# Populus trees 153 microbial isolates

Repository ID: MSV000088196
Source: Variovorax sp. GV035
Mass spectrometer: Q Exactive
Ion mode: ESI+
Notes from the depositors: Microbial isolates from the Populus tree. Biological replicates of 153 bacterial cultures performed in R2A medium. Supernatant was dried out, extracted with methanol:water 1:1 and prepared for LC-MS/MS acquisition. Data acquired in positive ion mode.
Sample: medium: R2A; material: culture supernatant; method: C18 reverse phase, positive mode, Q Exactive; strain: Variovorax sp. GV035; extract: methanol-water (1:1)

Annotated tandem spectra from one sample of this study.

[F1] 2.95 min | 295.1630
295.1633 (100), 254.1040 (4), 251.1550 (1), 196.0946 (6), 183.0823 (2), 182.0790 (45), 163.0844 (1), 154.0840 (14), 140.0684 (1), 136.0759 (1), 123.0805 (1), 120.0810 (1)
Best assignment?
Likely formula C13H24N2O4 ([M+Na]+, ion C13H24N2NaO4+). Likely class: Carboxylic acids and derivatives.
Peak assignments: m/z 295.1633 C13H24N2NaO4+ (precursor); m/z 196.0946 C8H15NNaO3+ (C5H9NO lost); m/z 182.0790 C7H13NNaO3+; m/z 154.0840 C6H13NNaO2+

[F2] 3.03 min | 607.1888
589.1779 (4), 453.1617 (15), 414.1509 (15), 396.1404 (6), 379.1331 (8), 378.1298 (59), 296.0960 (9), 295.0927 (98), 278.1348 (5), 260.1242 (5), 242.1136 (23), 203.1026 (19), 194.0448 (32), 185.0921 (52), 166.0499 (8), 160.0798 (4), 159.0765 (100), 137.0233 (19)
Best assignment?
Likely formula C26H30N4O13 ([M+H]+, ion C26H31N4O13+). Likely class: Peptidomimetics.
Structure candidates for C26H30N4O13 [M+H]+, most likely first: 0.44 Bacillibactin C, CC(O)C(NC(=O)CNC(=O)c1cccc(O)c1O)C(=O)OC(C)C(NC(=O)CNC(=O)c1cccc(O)c1O)C(=O)O; 0.56 something else
Peak assignments: m/z 589.1779 C26H29N4O12+ (H2O lost); m/z 414.1509 C17H24N3O9+; m/z 396.1404 C17H22N3O8+; m/z 378.1298 C17H20N3O7+; m/z 295.0927 C13H15N2O6+; m/z 278.1348 C10H20N3O6+; m/z 260.1242 C10H18N3O5+; m/z 242.1136 C10H16N3O4+; m/z 203.1026 C8H15N2O4+; m/z 194.0448 C9H8NO4+; m/z 185.0921 C8H13N2O3+; m/z 166.0499 C8H8NO3+; m/z 159.0765 C6H11N2O3+; m/z 137.0233 C7H5O3+

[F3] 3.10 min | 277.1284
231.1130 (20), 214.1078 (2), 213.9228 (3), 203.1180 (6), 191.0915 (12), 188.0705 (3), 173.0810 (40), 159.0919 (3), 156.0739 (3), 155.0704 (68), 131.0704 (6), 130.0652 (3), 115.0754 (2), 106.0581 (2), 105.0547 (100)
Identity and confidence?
Likely formula C12H20O7 ([M+H]+, ion C12H21O7+).
Structure candidates for C12H20O7 [M+H]+, most likely first: 0.46 3R-[3R-(3R-Hydroxybutyryloxy)-butyryloxy)buteric acid, CC(O)CC(=O)OC(C)CC(=O)OC(C)CC(=O)O; 0.54 something else
Peak assignments: m/z 191.0915 C8H15O5+ (C4H6O2 lost); m/z 173.0810 C8H13O4+; m/z 155.0704 C8H11O3+; m/z 131.0704 C6H11O3+; m/z 105.0547 C4H9O3+

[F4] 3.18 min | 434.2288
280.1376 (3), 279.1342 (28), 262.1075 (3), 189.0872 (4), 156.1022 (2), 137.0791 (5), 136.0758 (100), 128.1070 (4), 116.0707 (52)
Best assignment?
Likely formula C22H31N3O6 ([M+H]+, ion C22H32N3O6+).
Peak assignments: m/z 279.1342 C14H19N2O4+; m/z 136.0758 C8H10NO+; m/z 116.0707 C5H10NO2+

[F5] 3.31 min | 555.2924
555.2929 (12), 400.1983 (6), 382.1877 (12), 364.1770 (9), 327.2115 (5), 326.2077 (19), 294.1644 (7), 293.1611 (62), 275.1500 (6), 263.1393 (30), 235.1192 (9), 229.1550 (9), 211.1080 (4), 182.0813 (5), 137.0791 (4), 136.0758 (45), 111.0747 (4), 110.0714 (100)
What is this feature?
Likely formula C28H38N6O6 ([M+H]+, ion C28H39N6O6+).
Peak assignments: m/z 555.2929 C28H39N6O6+ (precursor); m/z 400.1983 C20H26N5O4+; m/z 382.1877 C20H24N5O3+; m/z 326.2077 C16H28N3O4+; m/z 293.1611 C14H21N4O3+; m/z 263.1393 C14H19N2O3+; m/z 235.1192 C11H15N4O2+; m/z 229.1550 C11H21N2O3+; m/z 211.1080 C10H15N2O3+; m/z 182.0813 C9H12NO3+; m/z 136.0758 C8H10NO+; m/z 110.0714 C5H8N3+

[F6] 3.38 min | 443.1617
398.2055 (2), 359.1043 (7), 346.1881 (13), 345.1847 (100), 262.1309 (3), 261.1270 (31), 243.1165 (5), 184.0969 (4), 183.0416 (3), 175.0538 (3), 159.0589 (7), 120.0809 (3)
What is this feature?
Likely formula C16H31N2O8PS ([M+H]+, ion C16H32N2O8PS+). Likely class: Carboxylic acids and derivatives.
Structure candidates for C16H31N2O8PS [M+H]+, most likely first: 0.13 CCCCC(=O)SCCNC(=O)CCNC(=O)C(O)C(C)(C)COP(=O)(O)O (in silico); 0.06 CC(C)CC(=O)SCCNC(=O)CCNC(=O)C(O)C(C)(C)COP(=O)(O)O (in silico); 0.81 something else
Peak assignments: m/z 359.1043 C11H24N2O7PS+ (C5H8O lost); m/z 345.1847 C16H29N2O4S+ (H3PO4 lost); m/z 261.1270 C11H21N2O3S+; m/z 243.1165 C11H19N2O2S+; m/z 159.0589 C6H11N2OS+

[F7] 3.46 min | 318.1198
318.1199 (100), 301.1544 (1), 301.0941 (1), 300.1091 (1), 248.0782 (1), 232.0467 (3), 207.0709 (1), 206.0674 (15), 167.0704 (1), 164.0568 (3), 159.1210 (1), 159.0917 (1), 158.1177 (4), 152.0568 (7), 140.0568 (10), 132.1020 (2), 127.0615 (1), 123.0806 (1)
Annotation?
Likely formula C14H15N5O4 ([M+H]+, ion C14H16N5O4+).
Peak assignments: m/z 318.1199 C14H16N5O4+ (precursor); m/z 301.0941 C14H13N4O4+ (NH3 lost); m/z 300.1091 C14H14N5O3+ (H2O lost); m/z 248.0782 C10H10N5O3+ (C4H6O lost); m/z 232.0467 C9H6N5O3+ (C5H10O lost); m/z 206.0674 C8H8N5O2+; m/z 167.0704 C9H11O3+; m/z 164.0568 C6H6N5O+; m/z 159.0917 C10H11N2+; m/z 152.0568 C5H6N5O+; m/z 127.0615 C4H7N4O+; m/z 123.0806 C8H11O+

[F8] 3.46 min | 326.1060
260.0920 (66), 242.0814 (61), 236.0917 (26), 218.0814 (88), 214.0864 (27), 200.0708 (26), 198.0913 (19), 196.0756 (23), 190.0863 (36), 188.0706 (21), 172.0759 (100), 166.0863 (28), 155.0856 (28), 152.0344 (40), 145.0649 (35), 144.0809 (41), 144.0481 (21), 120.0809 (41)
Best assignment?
Likely formula C15H19NO5S ([M+H]+, ion C15H20NO5S+).
Peak assignments: m/z 260.0920 C14H14NO4+ (CH6OS lost); m/z 242.0814 C14H12NO3+ (CH8O2S lost); m/z 236.0917 C12H14NO4+ (C3H6OS lost); m/z 218.0814 C12H12NO3+; m/z 214.0864 C13H12NO2+; m/z 200.0708 C12H10NO2+; m/z 198.0913 C13H12NO+; m/z 196.0756 C13H10NO+; m/z 190.0863 C11H12NO2+; m/z 188.0706 C11H10NO2+; m/z 172.0759 C11H10NO+; m/z 166.0863 C9H12NO2+; m/z 155.0856 C12H11+; m/z 152.0344 C7H6NO3+; m/z 145.0649 C10H9O+; m/z 144.0809 C10H10N+; m/z 144.0481 C6H10NOS+

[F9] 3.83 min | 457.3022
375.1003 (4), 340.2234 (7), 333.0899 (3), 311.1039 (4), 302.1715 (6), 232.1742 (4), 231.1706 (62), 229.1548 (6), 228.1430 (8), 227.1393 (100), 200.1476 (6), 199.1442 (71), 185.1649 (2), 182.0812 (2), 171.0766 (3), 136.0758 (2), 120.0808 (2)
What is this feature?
Likely formula C22H40N4O6 ([M+H]+, ion C22H41N4O6+).
Peak assignments: m/z 340.2234 C17H30N3O4+; m/z 302.1715 C13H24N3O5+; m/z 231.1706 C11H23N2O3+; m/z 229.1548 C11H21N2O3+; m/z 227.1393 C11H19N2O3+; m/z 199.1442 C10H19N2O2+

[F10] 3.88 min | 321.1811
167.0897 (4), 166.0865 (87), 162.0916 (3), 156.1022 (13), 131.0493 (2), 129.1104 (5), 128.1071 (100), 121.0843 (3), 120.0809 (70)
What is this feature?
Level 3: related to the [M+H]+ ion of Valylphenylalanine, CC(C)C(N)C(=O)NC(Cc1ccccc1)C(=O)O, with +C3H4O (+56.0262 Da). Likely C17H24N2O4, observed as [M+H]+. Treat the relationship as a lead only.
Peak assignments: m/z 166.0865 C9H12NO2+; m/z 131.0493 C9H7O+; m/z 128.1071 C7H14NO+

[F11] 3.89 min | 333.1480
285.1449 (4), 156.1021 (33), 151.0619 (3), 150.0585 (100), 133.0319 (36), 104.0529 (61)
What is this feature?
Likely formula C14H24N2O5S ([M+H]+, ion C14H25N2O5S+). Likely class: Carboxylic acids and derivatives.
Peak assignments: m/z 285.1449 C13H21N2O5+ (CH4S lost); m/z 156.1021 C8H14NO2+; m/z 150.0585 C5H12NO2S+; m/z 133.0319 C5H9O2S+; m/z 104.0529 C4H10NS+

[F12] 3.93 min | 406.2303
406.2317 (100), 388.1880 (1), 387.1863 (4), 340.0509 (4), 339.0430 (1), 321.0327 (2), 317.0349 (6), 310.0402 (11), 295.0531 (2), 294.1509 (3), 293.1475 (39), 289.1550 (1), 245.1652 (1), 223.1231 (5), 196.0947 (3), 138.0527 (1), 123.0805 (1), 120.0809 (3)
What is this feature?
Likely formula C19H33N3O5 ([M+Na]+, ion C19H33N3NaO5+).
Peak assignments: m/z 406.2317 C19H33N3NaO5+ (precursor); m/z 293.1475 C13H22N2NaO4+; m/z 223.1231 C15H15N2+; m/z 196.0947 C8H15NNaO3+

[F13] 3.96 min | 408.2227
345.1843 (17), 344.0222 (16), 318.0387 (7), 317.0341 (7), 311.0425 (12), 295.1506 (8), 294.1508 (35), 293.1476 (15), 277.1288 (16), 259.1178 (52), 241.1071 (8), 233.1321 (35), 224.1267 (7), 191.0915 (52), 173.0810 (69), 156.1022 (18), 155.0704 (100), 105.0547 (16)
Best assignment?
Likely formula C18H30O9 ([M+NH4]+, ion C18H34NO9+).
Peak assignments: m/z 277.1288 C12H21O7+; m/z 259.1178 C12H19O6+; m/z 191.0915 C8H15O5+; m/z 173.0810 C8H13O4+; m/z 156.1022 C8H14NO2+; m/z 155.0704 C8H11O3+; m/z 105.0547 C4H9O3+

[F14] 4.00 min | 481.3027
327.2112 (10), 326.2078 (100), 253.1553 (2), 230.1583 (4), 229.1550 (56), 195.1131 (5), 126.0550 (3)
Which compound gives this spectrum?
Likely formula C24H40N4O6 ([M+H]+, ion C24H41N4O6+). Likely class: Polypeptides.
Structure candidates for C24H40N4O6 [M+H]+, most likely first: 0.12 CCC(C)C(NC(=O)C1CCCN1C(=O)C1CCCN1C(=O)C(NC(C)=O)C(C)CC)C(=O)O (in silico); 0.06 CCC(C)C(NC(C)=O)C(=O)N1CCCC1C(=O)N1CCCC1C(=O)NC(CC(C)C)C(=O)O (in silico); 0.82 something else
Peak assignments: m/z 326.2078 C16H28N3O4+; m/z 229.1550 C11H21N2O3+; m/z 195.1131 C10H15N2O2+

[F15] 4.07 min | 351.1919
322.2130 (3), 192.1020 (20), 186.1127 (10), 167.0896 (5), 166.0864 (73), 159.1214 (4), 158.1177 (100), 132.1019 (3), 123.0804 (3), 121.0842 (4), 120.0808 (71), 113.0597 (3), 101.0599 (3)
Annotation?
Likely formula C18H26N2O5 ([M+H]+, ion C18H27N2O5+).
Structure candidates for C18H26N2O5 [M+H]+, most likely first: 0.15 CCC(C)C(NC(=O)C(C)O)C(=O)NC(Cc1ccccc1)C(=O)O (in silico); 0.03 CC(C)CC(NC(=O)C(C)O)C(=O)NC(Cc1ccccc1)C(=O)O (in silico); 0.82 something else
Peak assignments: m/z 192.1020 C11H14NO2+; m/z 186.1127 C9H16NO3+; m/z 166.0864 C9H12NO2+; m/z 158.1177 C8H16NO2+

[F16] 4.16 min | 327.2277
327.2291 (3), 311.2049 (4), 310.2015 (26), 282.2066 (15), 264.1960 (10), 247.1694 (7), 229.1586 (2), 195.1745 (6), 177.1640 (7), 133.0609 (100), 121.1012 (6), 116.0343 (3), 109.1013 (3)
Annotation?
Ion formula C17H31N2O4+; adduct and structure open. Likely class: Carboxylic acids and derivatives.
Peak assignments: m/z 327.2291 C17H31N2O4+ (precursor); m/z 310.2015 C17H28NO4+ (NH3 lost); m/z 282.2066 C16H28NO3+ (CH3NO lost); m/z 264.1960 C16H26NO2+ (CH5NO2 lost); m/z 247.1694 C16H23O2+ (CH8N2O2 lost); m/z 195.1745 C13H23O+; m/z 177.1640 C13H21+; m/z 133.0609 C4H9N2O3+; m/z 121.1012 C9H13+

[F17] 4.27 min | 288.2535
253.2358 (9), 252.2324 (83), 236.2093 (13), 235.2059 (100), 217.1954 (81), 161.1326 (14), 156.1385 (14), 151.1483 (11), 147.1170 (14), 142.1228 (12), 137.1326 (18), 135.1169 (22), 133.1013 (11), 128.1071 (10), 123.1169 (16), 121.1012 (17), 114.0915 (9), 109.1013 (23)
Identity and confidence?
Ion formula C16H34NO3+; adduct and structure open.
Peak assignments: m/z 252.2324 C16H30NO+ (2 H2O lost); m/z 235.2059 C16H27O+ (2 H2O + NH3 lost); m/z 217.1954 C16H25+ (H9NO3 lost); m/z 156.1385 C9H18NO+; m/z 151.1483 C11H19+; m/z 147.1170 C11H15+; m/z 137.1326 C10H17+; m/z 135.1169 C10H15+; m/z 133.1013 C10H13+; m/z 123.1169 C9H15+; m/z 121.1012 C9H13+; m/z 109.1013 C8H13+

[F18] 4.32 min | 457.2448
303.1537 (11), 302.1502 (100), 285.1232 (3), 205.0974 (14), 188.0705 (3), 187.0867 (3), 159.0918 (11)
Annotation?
Likely formula C24H32N4O5 ([M+H]+, ion C24H33N4O5+).
Structure candidates for C24H32N4O5 [M+H]+, most likely first: 0.11 CCC(C)C(NC(C)=O)C(=O)N1CCCC1C(=O)NC(Cc1c[nH]c2ccccc12)C(=O)O (in silico); 0.89 something else
Peak assignments: m/z 302.1502 C16H20N3O3+; m/z 205.0974 C11H13N2O2+; m/z 159.0918 C10H11N2+

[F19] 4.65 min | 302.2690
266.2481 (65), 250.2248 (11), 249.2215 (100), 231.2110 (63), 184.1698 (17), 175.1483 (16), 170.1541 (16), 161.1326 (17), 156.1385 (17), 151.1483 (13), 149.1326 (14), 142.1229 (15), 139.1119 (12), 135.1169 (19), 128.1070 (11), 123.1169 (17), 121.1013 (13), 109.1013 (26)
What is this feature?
Ion formula C17H36NO3+; adduct and structure open.
Peak assignments: m/z 266.2481 C17H32NO+ (2 H2O lost); m/z 249.2215 C17H29O+ (2 H2O + NH3 lost); m/z 231.2110 C17H27+ (H9NO3 lost); m/z 184.1698 C11H22NO+; m/z 170.1541 C10H20NO+; m/z 161.1326 C12H17+; m/z 156.1385 C9H18NO+; m/z 151.1483 C11H19+; m/z 149.1326 C11H17+; m/z 142.1229 C8H16NO+; m/z 139.1119 C9H15O+; m/z 135.1169 C10H15+; m/z 128.1070 C7H14NO+; m/z 123.1169 C9H15+; m/z 121.1013 C9H13+; m/z 109.1013 C8H13+

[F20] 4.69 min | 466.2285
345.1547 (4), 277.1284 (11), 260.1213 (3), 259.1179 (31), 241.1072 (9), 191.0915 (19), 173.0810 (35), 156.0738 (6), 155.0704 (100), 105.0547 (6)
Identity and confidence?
Likely formula C20H32O11 ([M+NH4]+, ion C20H36NO11+). Likely class: Carboxylic acids and derivatives.
Structure candidates for C20H32O11 [M+NH4]+, most likely first: 0.38 CC(O)CC(=O)OC(C)CC(=O)OC(C)CC(=O)OC(C)CC(=O)OC(C)CC(=O)O; 0.62 something else
Peak assignments: m/z 345.1547 C16H25O8+; m/z 277.1284 C12H21O7+; m/z 259.1179 C12H19O6+; m/z 241.1072 C12H17O5+; m/z 191.0915 C8H15O5+; m/z 173.0810 C8H13O4+; m/z 155.0704 C8H11O3+; m/z 105.0547 C4H9O3+

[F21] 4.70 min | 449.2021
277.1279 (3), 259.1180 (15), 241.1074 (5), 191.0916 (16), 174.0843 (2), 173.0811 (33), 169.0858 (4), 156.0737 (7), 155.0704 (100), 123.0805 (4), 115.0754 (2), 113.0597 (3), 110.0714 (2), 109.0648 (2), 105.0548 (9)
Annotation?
Likely formula C20H32O11 ([M+H]+, ion C20H33O11+). Likely class: Carboxylic acids and derivatives.
Structure candidates for C20H32O11 [M+H]+, most likely first: 0.46 CC(O)CC(=O)OC(C)CC(=O)OC(C)CC(=O)OC(C)CC(=O)OC(C)CC(=O)O; 0.54 something else
Peak assignments: m/z 259.1180 C12H19O6+; m/z 241.1074 C12H17O5+; m/z 191.0916 C8H15O5+; m/z 173.0811 C8H13O4+; m/z 155.0704 C8H11O3+; m/z 105.0548 C4H9O3+

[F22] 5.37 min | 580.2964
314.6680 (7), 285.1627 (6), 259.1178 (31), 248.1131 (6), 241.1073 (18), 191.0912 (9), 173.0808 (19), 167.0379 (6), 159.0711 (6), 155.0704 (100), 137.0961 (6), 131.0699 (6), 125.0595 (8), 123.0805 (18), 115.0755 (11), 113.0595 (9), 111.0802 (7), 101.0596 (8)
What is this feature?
Likely formula C26H42O13 ([M+NH4]+, ion C26H46NO13+). Likely class: Carboxylic acids and derivatives.
Structure candidates for C26H42O13 [M+NH4]+, most likely first: 0.13 CCOC(=O)CC(C)OC(=O)CC(C)OC(=O)CC(C)OC(=O)CC(C)OC(=O)CC(C)OC(=O)CC(C)O (in silico); 0.87 something else
Peak assignments: m/z 259.1178 C12H19O6+; m/z 248.1131 C10H18NO6+; m/z 241.1073 C12H17O5+; m/z 191.0912 C8H15O5+; m/z 173.0808 C8H13O4+; m/z 155.0704 C8H11O3+; m/z 137.0961 C9H13O+; m/z 131.0699 C6H11O3+; m/z 125.0595 C7H9O2+; m/z 123.0805 C8H11O+; m/z 115.0755 C6H11O2+; m/z 113.0595 C6H9O2+; m/z 111.0802 C7H11O+; m/z 101.0596 C5H9O2+

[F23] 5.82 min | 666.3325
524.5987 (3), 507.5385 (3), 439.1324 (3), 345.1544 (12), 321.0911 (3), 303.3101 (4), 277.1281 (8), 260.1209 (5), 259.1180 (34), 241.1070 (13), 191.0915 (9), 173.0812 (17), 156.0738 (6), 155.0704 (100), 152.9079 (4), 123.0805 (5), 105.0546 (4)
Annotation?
Likely formula C30H48O15 ([M+NH4]+, ion C30H52NO15+). Likely class: Carboxylic acids and derivatives.
Structure candidates for C30H48O15 [M+NH4]+, most likely first: 0.11 CCOC(=O)CC(C)OC(=O)CC(C)OC(=O)CC(C)OC(=O)CC(C)OC(=O)CC(C)OC(=O)CC(C)OC(=O)CC(C)O (in silico); 0.89 something else
Peak assignments: m/z 345.1544 C16H25O8+; m/z 277.1281 C12H21O7+; m/z 259.1180 C12H19O6+; m/z 241.1070 C12H17O5+; m/z 191.0915 C8H15O5+; m/z 173.0812 C8H13O4+; m/z 155.0704 C8H11O3+; m/z 123.0805 C8H11O+

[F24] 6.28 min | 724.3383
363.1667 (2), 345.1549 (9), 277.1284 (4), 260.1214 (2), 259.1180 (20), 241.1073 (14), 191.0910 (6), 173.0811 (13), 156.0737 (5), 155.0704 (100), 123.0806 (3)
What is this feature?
Likely formula C32H50O17 ([M+NH4]+, ion C32H54NO17+). Likely class: Carboxylic acids and derivatives.
Structure candidates for C32H50O17 [M+NH4]+, most likely first: 0.24 CC(O)CC(=O)OC(C)CC(=O)OC(C)CC(=O)OC(C)CC(=O)OC(C)CC(=O)OC(C)CC(=O)OC(C)CC(=O)OC(C)CC(=O)O (in silico); 0.76 something else
Peak assignments: m/z 345.1549 C16H25O8+; m/z 277.1284 C12H21O7+; m/z 259.1180 C12H19O6+; m/z 241.1073 C12H17O5+; m/z 191.0910 C8H15O5+; m/z 173.0811 C8H13O4+; m/z 155.0704 C8H11O3+

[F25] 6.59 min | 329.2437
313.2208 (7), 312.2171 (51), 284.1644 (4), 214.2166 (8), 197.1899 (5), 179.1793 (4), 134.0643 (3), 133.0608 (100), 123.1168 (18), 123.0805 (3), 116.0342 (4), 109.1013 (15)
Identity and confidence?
Likely formula C17H32N2O4 ([M+H]+, ion C17H33N2O4+). Likely class: Carboxylic acids and derivatives.
Peak assignments: m/z 312.2171 C17H30NO4+ (NH3 lost); m/z 214.2166 C13H28NO+; m/z 197.1899 C13H25O+; m/z 179.1793 C13H23+; m/z 133.0608 C4H9N2O3+; m/z 123.1168 C9H15+; m/z 109.1013 C8H13+
